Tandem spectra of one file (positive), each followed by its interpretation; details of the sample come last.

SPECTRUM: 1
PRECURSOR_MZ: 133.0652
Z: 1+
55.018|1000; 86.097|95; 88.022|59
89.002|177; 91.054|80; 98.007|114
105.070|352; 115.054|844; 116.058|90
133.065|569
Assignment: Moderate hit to cinnamaldehyde, O=CC=Cc1ccccc1; C9H8O as [M+H]+. The formula is firmer than the structure. Compound class: Phenylpropanoids and polyketides / Cinnamaldehydes. Retention 207 s.
Peak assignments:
- 55.018 C3H3O+ (loss of C6H6)
- 91.054 C7H7+ (loss of C2H2O)
- 105.070 C8H9+ (loss of CO)
- 115.054 C9H7+ (loss of H2O)
- 133.065 C9H9O+ precursor

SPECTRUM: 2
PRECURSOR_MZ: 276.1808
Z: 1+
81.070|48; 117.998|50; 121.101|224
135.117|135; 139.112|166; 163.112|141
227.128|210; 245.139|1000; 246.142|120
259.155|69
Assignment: Ion C13H26NO5+, likely [M+NH4]+ of C13H22O5; structure open. Retention 215 s.
Peak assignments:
- 81.070 C6H9+
- 121.101 C9H13+
- 135.117 C10H15+
- 139.112 C9H15O+
- 163.112 C11H15O+
- 227.128 C12H19O4+ (loss of CH7NO)
- 245.139 C12H21O5+ (loss of CH5N)
- 259.155 C13H23O5+ (loss of NH3)

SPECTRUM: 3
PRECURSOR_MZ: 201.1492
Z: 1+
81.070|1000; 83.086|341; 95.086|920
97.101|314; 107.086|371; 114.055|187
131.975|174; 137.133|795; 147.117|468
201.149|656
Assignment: Ion C11H21O3+, likely [M+H]+ of C11H20O3; structure open. Retention 218 s.
Peak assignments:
- 81.070 C6H9+
- 83.086 C6H11+
- 95.086 C7H11+
- 97.101 C7H13+
- 107.086 C8H11+ (loss of C3H10O3)
- 137.133 C10H17+ (loss of CH2O2 + H2O)
- 147.117 C11H15+ (loss of 3 H2O)
- 201.149 C11H21O3+ precursor

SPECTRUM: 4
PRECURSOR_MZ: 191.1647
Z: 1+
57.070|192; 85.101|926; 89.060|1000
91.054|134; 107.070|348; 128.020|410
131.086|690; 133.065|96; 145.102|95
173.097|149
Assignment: Ion C10H23O3+, likely [M+H]+ of C10H22O3; structure open. Likely class: Organooxygen compounds. Retention 218 s.
Peak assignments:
- 57.070 C4H9+
- 85.101 C6H13+
- 89.060 C4H9O2+
- 107.070 C4H11O3+ (loss of C6H12)
Structure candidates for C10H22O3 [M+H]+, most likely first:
- 2-[2-(4-methylpentoxy)ethoxy]ethanol, CC(C)CCCOCCOCCO, p=0.07
- 2-[2-(Hexyloxy)ethoxy]ethanol, CCCCCCOCCOCCO, p=0.06
- other, p=0.87

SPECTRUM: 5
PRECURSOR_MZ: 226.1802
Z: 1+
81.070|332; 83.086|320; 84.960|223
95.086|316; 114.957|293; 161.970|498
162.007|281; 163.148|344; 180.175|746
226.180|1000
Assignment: Ion formula C13H24NO2+; adduct and structure open. Retention 221 s.
Peak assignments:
- 81.070 C6H9+
- 83.086 C6H11+
- 95.086 C7H11+
- 163.148 C12H19+ (loss of CH5NO2)
- 180.175 C12H22N+ (loss of CH2O2)
- 226.180 C13H24NO2+ precursor
Structure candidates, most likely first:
- 13-amino-13-oxotridecanoic acid, NC(=O)CCCCCCCCCCCC(=O)O as [M+H-H2O]+ (in silico), p=0.09
- azacyclotetradecane-2,14-dione, O=C1CCCCCCCCCCCC(=O)N1 as [M+H]+, p=0.05
- other, p=0.86

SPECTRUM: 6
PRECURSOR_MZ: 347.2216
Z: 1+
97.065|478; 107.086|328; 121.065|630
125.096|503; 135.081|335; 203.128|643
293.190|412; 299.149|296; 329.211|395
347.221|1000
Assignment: Ion formula C21H31O4+; adduct and structure open. Likely class: Steroids and steroid derivatives. Retention 221 s.
Peak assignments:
- 97.065 C6H9O+
- 107.086 C8H11+
- 121.065 C8H9O+
- 125.096 C8H13O+
- 135.081 C9H11O+
- 203.128 C10H19O4+
- 293.190 C21H25O+ (loss of 3 H2O)
- 329.211 C21H29O3+ (loss of H2O)
- 347.221 C21H31O4+ precursor

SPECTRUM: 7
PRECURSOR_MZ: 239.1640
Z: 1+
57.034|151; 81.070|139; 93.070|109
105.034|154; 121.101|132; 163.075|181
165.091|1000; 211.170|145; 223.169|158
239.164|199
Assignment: Ion formula C14H23O3+; adduct and structure open. Retention 228 s.
Peak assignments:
- 57.034 C3H5O+
- 81.070 C6H9+
- 93.070 C7H9+
- 105.034 C7H5O+
- 121.101 C9H13+
- 165.091 C10H13O2+ (loss of C4H10O)
- 211.170 C13H23O2+ (loss of CO)
- 239.164 C14H23O3+ precursor

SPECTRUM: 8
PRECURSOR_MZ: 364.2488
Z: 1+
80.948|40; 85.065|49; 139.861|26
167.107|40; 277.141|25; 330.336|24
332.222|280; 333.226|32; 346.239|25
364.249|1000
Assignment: Ion formula C21H34NO4+; adduct and structure open. Retention 229 s.
Peak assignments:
- 85.065 C5H9O+
- 167.107 C10H15O2+
- 332.222 C20H30NO3+ (loss of CH4O)
- 346.239 C21H32NO3+ (loss of H2O)
- 364.249 C21H34NO4+ precursor

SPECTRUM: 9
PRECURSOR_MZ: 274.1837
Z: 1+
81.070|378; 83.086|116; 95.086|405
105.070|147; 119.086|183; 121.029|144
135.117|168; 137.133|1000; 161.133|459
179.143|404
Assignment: Ion formula C14H28NO2S+; adduct and structure open. Retention 236 s.
Peak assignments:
- 81.070 C6H9+
- 83.086 C6H11+
- 95.086 C7H11+
- 105.070 C8H9+
- 119.086 C9H11+
- 135.117 C10H15+
- 137.133 C10H17+
- 161.133 C12H17+
- 179.143 C12H19O+ (loss of C2H9NOS)

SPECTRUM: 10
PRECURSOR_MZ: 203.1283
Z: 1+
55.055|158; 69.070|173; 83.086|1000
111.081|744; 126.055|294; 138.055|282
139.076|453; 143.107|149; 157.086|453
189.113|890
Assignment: Ion C10H19O4+, likely [M+H]+ of C10H18O4; structure open. Retention 240 s.
Peak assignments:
- 55.055 C4H7+
- 69.070 C5H9+
- 83.086 C6H11+
- 111.081 C7H11O+ (loss of C3H8O3)
- 139.076 C8H11O2+ (loss of C2H8O2)
- 143.107 C8H15O2+ (loss of C2H4O2)
- 157.086 C8H13O3+ (loss of C2H6O)
- 189.113 C9H17O4+ (loss of CH2)
Structure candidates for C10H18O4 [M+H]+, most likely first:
- Dimethyl suberate, COC(=O)CCCCCCC(=O)OC, p=0.07
- Sebacic acid, O=C(O)CCCCCCCCC(=O)O, p=0.03
- other, p=0.90

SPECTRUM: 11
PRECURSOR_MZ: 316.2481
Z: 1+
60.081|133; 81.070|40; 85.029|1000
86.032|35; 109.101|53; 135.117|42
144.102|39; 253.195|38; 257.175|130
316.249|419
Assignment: Fragments are those of a acylcarnitine. Mass fits CAR 10:0, C17H33NO4, as [M+H]+. Retention 244 s.
Peak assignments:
- 60.081 C3H10N+
- 85.029 C4H5O2+
- 109.101 C8H13+
- 135.117 C10H15+
- 257.175 C14H25O4+ (loss of C3H9N)
- 316.249 C17H34NO4+ precursor

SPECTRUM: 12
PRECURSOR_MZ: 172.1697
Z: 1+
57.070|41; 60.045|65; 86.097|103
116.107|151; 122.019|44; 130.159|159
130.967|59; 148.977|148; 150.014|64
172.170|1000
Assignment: Ion C10H22NO+, likely [M+H]+ of C10H21NO; structure open. Retention 245 s.
Peak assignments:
- 57.070 C4H9+
- 60.045 C2H6NO+
- 86.097 C5H12N+ (loss of C5H10O)
- 116.107 C6H14NO+ (loss of C4H8)
- 130.159 C8H20N+ (loss of C2H2O)
- 172.170 C10H22NO+ precursor
Structure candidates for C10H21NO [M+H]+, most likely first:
- N,N-Dibutylacetamide, CCCCN(CCCC)C(C)=O, p=0.36
- other, p=0.64

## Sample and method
Species: Mus musculus
MS platform: Q Exactive
Run details: time: 10 weeks; material: blood plasma
Project: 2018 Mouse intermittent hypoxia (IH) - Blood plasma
